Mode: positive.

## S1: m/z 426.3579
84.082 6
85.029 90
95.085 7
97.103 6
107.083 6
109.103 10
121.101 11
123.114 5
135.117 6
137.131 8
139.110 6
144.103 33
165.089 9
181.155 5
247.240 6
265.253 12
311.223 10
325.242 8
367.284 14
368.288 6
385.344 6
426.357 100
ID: [M+H]+ of CAR 18:1, C25H47NO4 (rule-based lipid annotation). The chain is known only by its carbons and double bonds. It comes off at 4.8 min.
Peaks: m/z 84.082 C5H10N+ | m/z 85.029 C4H5O2+ | m/z 95.085 C7H11+ | m/z 121.101 C9H13+ | m/z 135.117 C10H15+ | m/z 144.103 C7H14NO2+ | m/z 265.253 C18H33O+ | m/z 311.223 C18H31O4+ | m/z 367.284 C22H39O4+ loss of C3H9N | m/z 426.357 C25H48NO4+ (precursor)

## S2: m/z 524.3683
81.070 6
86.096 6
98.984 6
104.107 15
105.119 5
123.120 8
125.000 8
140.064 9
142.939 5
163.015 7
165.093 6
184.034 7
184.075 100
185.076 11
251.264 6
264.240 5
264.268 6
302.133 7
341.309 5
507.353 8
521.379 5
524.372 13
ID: Fragments are those of a lysophosphatidylcholine. Mass fits LPC 18:0, C26H54NO7P, as [M+H]+. It comes off at 5.3 min.
Peaks: m/z 81.070 C6H9+ | m/z 86.096 C5H12N+ | m/z 98.984 H4O4P+ | m/z 104.107 C5H14NO+ | m/z 125.000 C2H6O4P+ | m/z 163.015 C5H8O4P+ | m/z 165.093 C10H13O2+ | m/z 264.268 C18H34N+ | m/z 524.372 C26H55NO7P+ (precursor)

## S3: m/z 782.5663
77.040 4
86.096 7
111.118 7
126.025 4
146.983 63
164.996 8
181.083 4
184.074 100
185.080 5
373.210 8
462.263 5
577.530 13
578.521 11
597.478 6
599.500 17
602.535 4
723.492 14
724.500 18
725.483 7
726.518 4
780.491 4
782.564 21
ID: Composition C42H82NNaO8P+; not identified further. Likely class: Glycerophospholipids. Estimated probability 0.97. It comes off at 5.4 min.
Peaks: m/z 86.096 C5H12N+ | m/z 111.118 C8H15+ | m/z 146.983 C2H5NaO4P+ | m/z 723.492 C39H73NaO8P+ loss of C3H9N | m/z 782.564 C42H82NNaO8P+ (precursor)

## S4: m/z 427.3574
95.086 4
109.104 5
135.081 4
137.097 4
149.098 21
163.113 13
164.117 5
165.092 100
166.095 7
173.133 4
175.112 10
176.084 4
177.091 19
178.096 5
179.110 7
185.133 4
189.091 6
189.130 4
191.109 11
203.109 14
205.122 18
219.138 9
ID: Composition C29H47O2+; not identified further. Likely class: Prenol lipids. Estimated probability 0.94. It comes off at 5.9 min.
Peaks: m/z 95.086 C7H11+ | m/z 135.081 C9H11O+ | m/z 163.113 C11H15O+ | m/z 165.092 C10H13O2+ | m/z 173.133 C13H17+ | m/z 175.112 C12H15O+ | m/z 177.091 C11H13O2+ | m/z 185.133 C14H17+ | m/z 189.091 C12H13O2+ | m/z 205.122 C13H17O2+ | m/z 219.138 C14H19O2+
Chance of each structure for C29H46O2 [M+H]+: CC(C)=CCCC(C)=CCCC(C)CCCC1(C)CCc2c(C)c(O)c(C)c(C)c2O1: 0.48 | other: 0.52

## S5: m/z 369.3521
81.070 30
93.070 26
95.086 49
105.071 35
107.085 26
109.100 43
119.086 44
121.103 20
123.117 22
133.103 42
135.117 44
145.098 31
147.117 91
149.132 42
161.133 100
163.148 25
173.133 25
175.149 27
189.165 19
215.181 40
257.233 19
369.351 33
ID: The ion is best explained as C27H45+. It comes off at 6.0 min.
Peaks: m/z 81.070 C6H9+ | m/z 93.070 C7H9+ | m/z 95.086 C7H11+ | m/z 105.071 C8H9+ | m/z 107.085 C8H11+ | m/z 109.100 C8H13+ | m/z 119.086 C9H11+ | m/z 121.103 C9H13+ | m/z 123.117 C9H15+ | m/z 133.103 C10H13+ | m/z 135.117 C10H15+ | m/z 147.117 C11H15+ | m/z 149.132 C11H17+ | m/z 161.133 C12H17+ | m/z 163.148 C12H19+ | m/z 173.133 C13H17+ | m/z 175.149 C13H19+ | m/z 189.165 C14H21+ | m/z 215.181 C16H23+ | m/z 369.351 C27H45+ (precursor)

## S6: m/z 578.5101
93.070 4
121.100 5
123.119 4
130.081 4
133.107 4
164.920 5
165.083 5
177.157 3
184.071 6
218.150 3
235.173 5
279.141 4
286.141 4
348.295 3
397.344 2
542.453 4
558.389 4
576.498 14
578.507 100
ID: No confident match or formula. It comes off at 6.3 min.

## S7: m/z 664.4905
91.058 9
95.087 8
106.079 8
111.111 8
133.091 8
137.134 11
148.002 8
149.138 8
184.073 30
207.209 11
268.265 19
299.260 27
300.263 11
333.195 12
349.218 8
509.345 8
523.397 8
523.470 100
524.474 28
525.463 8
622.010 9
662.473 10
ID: Composition C35H71NO8P+; not identified further. Likely class: Glycerophospholipids. Estimated probability 0.99. It comes off at 6.4 min.
Peaks: m/z 95.087 C7H11+ | m/z 184.073 C5H15NO4P+ | m/z 268.265 C17H34NO+ | m/z 299.260 C18H35O3+ | m/z 333.195 C19H27NO4+• | m/z 349.218 C24H29O2+ | m/z 523.470 C33H63O4+

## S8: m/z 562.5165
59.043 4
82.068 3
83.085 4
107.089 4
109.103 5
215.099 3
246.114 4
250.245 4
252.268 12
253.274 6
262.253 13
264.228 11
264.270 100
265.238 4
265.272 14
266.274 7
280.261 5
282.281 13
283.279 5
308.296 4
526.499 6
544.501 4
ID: Fragments are those of a ceramide. Mass fits Cer 18:1;O2/18:2, C36H67NO3, as [M+H]+. Double-bond positions are not determined. It comes off at 6.5 min.
Peaks: m/z 83.085 C6H11+ | m/z 252.268 C17H34N+ | m/z 262.253 C18H32N+ | m/z 264.270 C18H34N+ | m/z 282.281 C18H36NO+ | m/z 526.499 C36H64NO+ loss of 2 H2O

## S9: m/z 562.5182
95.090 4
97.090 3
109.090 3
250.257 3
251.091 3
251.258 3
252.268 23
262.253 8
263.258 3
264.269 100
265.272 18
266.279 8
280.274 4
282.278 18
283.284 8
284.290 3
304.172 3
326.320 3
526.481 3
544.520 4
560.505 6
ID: Level 3: Cer 18:1;O2/18:2 | C36H67NO3 | [M+H]+. It comes off at 6.5 min.
Peaks: m/z 252.268 C17H34N+ | m/z 262.253 C18H32N+ | m/z 264.269 C18H34N+ | m/z 282.278 C18H36NO+

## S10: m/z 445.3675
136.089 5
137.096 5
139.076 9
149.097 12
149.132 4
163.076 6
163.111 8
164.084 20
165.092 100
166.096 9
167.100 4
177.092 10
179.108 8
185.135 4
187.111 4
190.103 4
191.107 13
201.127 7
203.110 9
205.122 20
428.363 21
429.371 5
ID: Composition C29H49O3+; not identified further. Likely class: Prenol lipids. Estimated probability 1.00. It comes off at 6.6 min.
Peaks: m/z 137.096 C9H13O+ | m/z 139.076 C8H11O2+ | m/z 149.097 C10H13O+ | m/z 149.132 C11H17+ | m/z 163.076 C10H11O2+ | m/z 163.111 C11H15O+ | m/z 164.084 C10H12O2+• | m/z 165.092 C10H13O2+ | m/z 177.092 C11H13O2+ | m/z 179.108 C11H15O2+ | m/z 187.111 C13H15O+ | m/z 191.107 C12H15O2+ | m/z 201.127 C14H17O+ | m/z 205.122 C13H17O2+

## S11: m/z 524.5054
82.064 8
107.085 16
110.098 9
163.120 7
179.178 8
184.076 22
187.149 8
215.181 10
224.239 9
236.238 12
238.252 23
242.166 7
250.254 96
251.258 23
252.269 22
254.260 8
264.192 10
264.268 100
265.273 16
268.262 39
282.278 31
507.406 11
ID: Fragments are those of a ceramide. Mass fits Cer 33:1;O2, C33H65NO3, as [M+H]+. It comes off at 6.6 min.
Peaks: m/z 82.064 C5H8N+ | m/z 110.098 C7H12N+ | m/z 187.149 C14H19+ | m/z 215.181 C16H23+ | m/z 224.239 C15H30N+ | m/z 236.238 C16H30N+ | m/z 238.252 C16H32N+ | m/z 250.254 C17H32N+ | m/z 252.269 C17H34N+ | m/z 264.268 C18H34N+ | m/z 268.262 C17H34NO+

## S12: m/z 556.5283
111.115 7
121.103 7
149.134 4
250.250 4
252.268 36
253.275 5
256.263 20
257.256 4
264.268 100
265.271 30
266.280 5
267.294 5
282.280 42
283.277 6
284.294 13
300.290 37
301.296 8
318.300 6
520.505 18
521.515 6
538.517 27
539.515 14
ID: Composition C34H70NO4+; not identified further. Likely class: Sphingolipids. Estimated probability 1.00. It comes off at 6.7 min.
Peaks: m/z 121.103 C9H13+ | m/z 149.134 C11H17+ | m/z 252.268 C17H34N+ | m/z 256.263 C16H34NO+ | m/z 264.268 C18H34N+ | m/z 282.280 C18H36NO+ | m/z 284.294 C18H38NO+ | m/z 300.290 C18H38NO2+ | m/z 318.300 C18H40NO3+ | m/z 538.517 C34H68NO3+ loss of H2O

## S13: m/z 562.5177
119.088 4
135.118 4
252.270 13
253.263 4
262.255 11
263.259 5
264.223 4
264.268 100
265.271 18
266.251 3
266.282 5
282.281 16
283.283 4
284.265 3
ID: Head-group and chain ions give ceramide: Cer 18:1;O2/18:2, C36H67NO3, [M+H]+. It comes off at 6.7 min.
Peaks: m/z 252.270 C17H34N+ | m/z 262.255 C18H32N+ | m/z 264.268 C18H34N+ | m/z 282.281 C18H36NO+

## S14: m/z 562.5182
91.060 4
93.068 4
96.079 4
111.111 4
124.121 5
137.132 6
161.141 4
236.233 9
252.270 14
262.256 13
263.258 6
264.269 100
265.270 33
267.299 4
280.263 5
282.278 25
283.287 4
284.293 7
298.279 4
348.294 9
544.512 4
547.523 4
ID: Cer 18:1;O2/18:2, C36H67NO3, [M+H]+; ceramide by its class-specific fragments. It comes off at 6.7 min.
Peaks: m/z 137.132 C10H17+ | m/z 252.270 C17H34N+ | m/z 262.256 C18H32N+ | m/z 264.269 C18H34N+ | m/z 280.263 C18H34NO+ | m/z 282.278 C18H36NO+ | m/z 544.512 C36H66NO2+ loss of H2O

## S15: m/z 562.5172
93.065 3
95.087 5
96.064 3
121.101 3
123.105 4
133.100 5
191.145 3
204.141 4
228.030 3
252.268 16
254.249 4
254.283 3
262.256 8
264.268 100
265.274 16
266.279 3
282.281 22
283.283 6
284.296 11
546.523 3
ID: Level 3: Cer 18:1;O2/18:2 | C36H67NO3 | [M+H]+. It comes off at 6.7 min.
Peaks: m/z 95.087 C7H11+ | m/z 252.268 C17H34N+ | m/z 254.249 C16H32NO+ | m/z 264.268 C18H34N+ | m/z 282.281 C18H36NO+ | m/z 284.296 C18H38NO+

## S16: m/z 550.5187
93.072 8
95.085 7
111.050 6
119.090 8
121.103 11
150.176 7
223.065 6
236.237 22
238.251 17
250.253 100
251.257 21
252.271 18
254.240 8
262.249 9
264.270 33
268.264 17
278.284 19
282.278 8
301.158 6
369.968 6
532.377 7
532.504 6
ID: Fragments are those of a ceramide. Mass fits Cer 35:2;O2, C35H67NO3, as [M+H]+. It comes off at 6.9 min.
Peaks: m/z 95.085 C7H11+ | m/z 121.103 C9H13+ | m/z 236.237 C16H30N+ | m/z 250.253 C17H32N+ | m/z 252.271 C17H34N+ | m/z 264.270 C18H34N+ | m/z 268.264 C17H34NO+ | m/z 278.284 C19H36N+ | m/z 282.278 C18H36NO+

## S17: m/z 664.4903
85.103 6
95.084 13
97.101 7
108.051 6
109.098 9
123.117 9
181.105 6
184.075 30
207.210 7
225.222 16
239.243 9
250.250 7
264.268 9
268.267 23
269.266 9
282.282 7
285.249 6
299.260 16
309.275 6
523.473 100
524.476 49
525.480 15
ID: Composition C35H71NO8P+; not identified further. Likely class: Glycerophospholipids. Estimated probability 0.99. It comes off at 7.0 min.
Peaks: m/z 97.101 C7H13+ | m/z 123.117 C9H15+ | m/z 184.075 C12H10NO+ | m/z 207.210 C15H27+ | m/z 225.222 C15H29O+ | m/z 264.268 C18H34N+ | m/z 282.282 C18H36NO+ | m/z 299.260 C18H35O3+ | m/z 523.473 C33H63O4+

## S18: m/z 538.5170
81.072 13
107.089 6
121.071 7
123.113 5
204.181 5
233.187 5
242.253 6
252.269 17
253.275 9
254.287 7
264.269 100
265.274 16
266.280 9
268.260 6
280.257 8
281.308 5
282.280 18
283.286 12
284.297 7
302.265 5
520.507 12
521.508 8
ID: Cer 18:1;O2/16:0, C34H67NO3, [M+H]+; ceramide by its class-specific fragments. It comes off at 7.1 min.
Peaks: m/z 252.269 C17H34N+ | m/z 264.269 C18H34N+ | m/z 282.280 C18H36NO+ | m/z 284.297 C18H38NO+ | m/z 520.507 C34H66NO2+ loss of H2O

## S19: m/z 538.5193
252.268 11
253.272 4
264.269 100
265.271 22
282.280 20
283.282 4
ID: [M+H]+ of Cer 18:1;O2/16:0, C34H67NO3 (rule-based lipid annotation). It comes off at 7.2 min.
Peaks: m/z 252.268 C17H34N+ | m/z 264.269 C18H34N+ | m/z 282.280 C18H36NO+

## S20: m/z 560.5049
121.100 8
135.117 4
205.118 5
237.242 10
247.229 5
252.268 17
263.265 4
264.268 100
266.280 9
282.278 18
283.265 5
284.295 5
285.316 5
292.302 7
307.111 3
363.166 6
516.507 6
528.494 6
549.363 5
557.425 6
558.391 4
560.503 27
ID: [M+H]+ of Cer 36:4;O2, C36H65NO3. Estimated probability 0.98. It comes off at 7.4 min.
Peaks: m/z 247.229 C14H31O3+ | m/z 252.268 C17H34N+ | m/z 264.268 C18H34N+ | m/z 283.265 C18H35O2+ | m/z 284.295 C18H38NO+ | m/z 285.316 C19H41O+ | m/z 292.302 C20H38N+ | m/z 560.503 C36H66NO3+ (precursor)

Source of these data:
Organism or sample type: Mus musculus
Mass spectrometer: impact
Genotype: ApoE knockout
Material: feces
Data set: ApoE-Knockout Mice Hypoxia Antibiotics
